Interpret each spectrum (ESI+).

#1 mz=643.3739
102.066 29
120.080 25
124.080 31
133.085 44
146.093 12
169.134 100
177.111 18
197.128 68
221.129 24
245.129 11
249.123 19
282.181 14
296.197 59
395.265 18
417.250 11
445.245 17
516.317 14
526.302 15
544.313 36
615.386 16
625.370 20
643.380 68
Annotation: Likely formula C33H50N6O7 ([M+H]+, ion C33H51N6O7+). (p = 0.98). Elutes at 484 s.
Peaks:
  102.066: C3H8N3O+
  120.080: C8H10N+
  169.134: C9H17N2O+
  197.128: C10H17N2O2+
  445.245: C23H33N4O5+
  526.302: C28H40N5O5+
  544.313: C28H42N5O6+ loss of C5H9NO
  615.386: C32H51N6O6+ loss of CO
  625.370: C33H49N6O6+ loss of H2O
  643.380: C33H51N6O7+ (precursor)

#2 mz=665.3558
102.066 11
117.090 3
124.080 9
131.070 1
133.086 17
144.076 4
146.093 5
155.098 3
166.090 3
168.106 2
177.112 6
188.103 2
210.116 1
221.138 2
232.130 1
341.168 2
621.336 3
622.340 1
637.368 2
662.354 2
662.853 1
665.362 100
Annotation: Likely formula C33H50N6O7 ([M+Na]+, ion C33H50N6NaO7+). Class: Carboxylic acids and derivatives. This ion alone may not settle the call. (p = 0.92). Elutes at 484 s.
Peaks:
  102.066: C3H8N3O+
  117.090: C6H13O2+
  131.070: C6H11O3+
  210.116: C5H16N5O4+
  637.368: C32H50N6NaO6+ loss of CO
  665.362: C33H50N6NaO7+ (precursor)

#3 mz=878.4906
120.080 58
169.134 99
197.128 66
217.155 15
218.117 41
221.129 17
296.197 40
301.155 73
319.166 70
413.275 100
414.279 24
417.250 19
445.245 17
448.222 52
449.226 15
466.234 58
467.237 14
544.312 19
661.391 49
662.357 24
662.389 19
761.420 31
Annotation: Likely formula C46H67N7O10 ([M+H]+, ion C46H68N7O10+). (p = 0.90). Elutes at 512 s.
Peaks:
  120.080: C8H10N+
  169.134: C9H17N2O+
  197.128: C10H17N2O2+
  218.117: C13H16NO2+

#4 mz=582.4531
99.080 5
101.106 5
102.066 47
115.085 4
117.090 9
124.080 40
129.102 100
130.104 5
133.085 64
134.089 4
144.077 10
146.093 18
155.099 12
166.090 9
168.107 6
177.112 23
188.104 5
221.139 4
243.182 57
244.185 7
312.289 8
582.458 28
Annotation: The ion is C31H60N5O5+. (p = 0.96). Elutes at 527 s.
Peaks:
  99.080: C6H11O+
  101.106: C5H13N2+
  102.066: C3H8N3O+
  115.085: C5H11N2O+
  117.090: C6H13O2+
  129.102: C6H13N2O+
  312.289: C19H38NO2+
  582.458: C31H60N5O5+ (precursor)

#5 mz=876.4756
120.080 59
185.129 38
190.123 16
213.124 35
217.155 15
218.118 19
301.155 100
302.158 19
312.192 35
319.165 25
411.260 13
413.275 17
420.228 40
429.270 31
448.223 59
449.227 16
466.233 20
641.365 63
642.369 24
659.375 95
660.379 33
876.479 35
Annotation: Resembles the [M+H]+ spectrum of xentrivalpeptide A (CC(C)C(NC(=O)Cc1ccccc1)C(=O)NC1C(=O)NC(Cc2ccccc2)C(=O)N2CCCC2C(=O)NC(C(C)C)C(=O)NC(C(C)C)C(=O)NC(C(C)C)C(=O)OC1C, m/z 860.4917); the precursor differs by +O. So [M+H]+ of C46H65N7O10. Reads as an extra oxygen (hydroxylated or oxidized form). Elutes at 532 s.
Peaks:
  120.080: C8H10N+
  190.123: C12H16NO+
  218.118: C13H16NO2+
  876.479: C46H66N7O10+ (precursor)

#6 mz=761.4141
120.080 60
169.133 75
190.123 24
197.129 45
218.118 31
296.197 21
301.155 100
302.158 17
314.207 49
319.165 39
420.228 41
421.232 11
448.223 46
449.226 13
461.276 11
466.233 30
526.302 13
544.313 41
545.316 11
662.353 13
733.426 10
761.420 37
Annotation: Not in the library, but it fragments like xentrivalpeptide A (CC(C)C(NC(=O)Cc1ccccc1)C(=O)NC1C(=O)NC(Cc2ccccc2)C(=O)N2CCCC2C(=O)NC(C(C)C)C(=O)NC(C(C)C)C(=O)NC(C(C)C)C(=O)OC1C) offset by -99.0684 = -C5H9NO. So [M+H]+ of C41H56N6O8. Probably a valine-size residue removed; the site is not known. The formula is firmer than the structure. Elutes at 537 s.
Peaks:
  120.080: C8H10N+
  169.133: C9H17N2O+
  190.123: C12H16NO+
  197.129: C10H17N2O2+
  218.118: C13H16NO2+
  662.353: C36H48N5O7+ loss of C5H9NO
  733.426: C40H57N6O7+ loss of CO
  761.420: C41H57N6O8+ (precursor)

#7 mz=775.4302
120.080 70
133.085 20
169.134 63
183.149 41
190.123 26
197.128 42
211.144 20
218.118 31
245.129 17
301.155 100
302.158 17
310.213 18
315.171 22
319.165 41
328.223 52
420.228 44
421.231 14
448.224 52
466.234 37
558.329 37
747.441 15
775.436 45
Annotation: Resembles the [M+H]+ spectrum of xentrivalpeptide Q (CC(C)C(NC(=O)Cc1ccccc1)C(=O)NC1C(=O)NC(Cc2ccccc2)C(=O)N2CCCC2C(=O)NC(C(C)C)C(=O)NC(C(C)C)C(=O)OC1C, m/z 761.4232); the precursor differs by +CH2. That gives C42H58N6O8 ([M+H]+). Suggests one more CH2 (methylated form or homolog). Treat the relationship as a lead only. Elutes at 559 s.
Peaks:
  120.080: C8H10N+
  169.134: C9H17N2O+
  190.123: C12H16NO+
  197.128: C10H17N2O2+
  218.118: C13H16NO2+
  775.436: C42H59N6O8+ (precursor)

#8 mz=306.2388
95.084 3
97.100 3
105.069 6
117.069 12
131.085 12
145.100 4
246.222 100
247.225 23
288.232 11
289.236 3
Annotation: The ion is C19H32NO2+. (p = 0.98). Elutes at 586 s.
Peaks:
  105.069: C8H9+
  117.069: C9H9+
  131.085: C10H11+
  145.100: C11H13+
  246.222: C17H28N+ loss of C2H4O2
  288.232: C19H30NO+ loss of H2O

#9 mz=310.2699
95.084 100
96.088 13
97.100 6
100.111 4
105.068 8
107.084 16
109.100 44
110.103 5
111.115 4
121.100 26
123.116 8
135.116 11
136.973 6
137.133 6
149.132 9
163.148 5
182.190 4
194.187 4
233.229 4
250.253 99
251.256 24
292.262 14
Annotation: Best ion formula, uncertain: C19H36NO2+. (p = 0.73). Elutes at 645 s.
Peaks:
  95.084: C7H11+
  97.100: C7H13+
  100.111: C6H14N+
  105.068: C8H9+
  107.084: C8H11+
  109.100: C8H13+
  111.115: C8H15+
  121.100: C9H13+
  123.116: C9H15+
  135.116: C10H15+
  137.133: C10H17+
  149.132: C11H17+
  163.148: C12H19+
  182.190: C12H24N+
  250.253: C17H32N+ loss of C2H4O2
  292.262: C19H34NO+ loss of H2O

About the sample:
Organism: Photorhabdus or Xenorhabdus
MS platform: impact
Study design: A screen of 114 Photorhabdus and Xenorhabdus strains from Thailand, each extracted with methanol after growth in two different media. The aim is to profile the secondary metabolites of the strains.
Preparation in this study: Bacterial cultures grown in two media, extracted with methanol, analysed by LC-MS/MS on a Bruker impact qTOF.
Sample: method: Bruker impact qTOF LC-MS/MS; extract: methanol; material: bacterial culture extract
Title: PhotoXeno Thai screen
Repository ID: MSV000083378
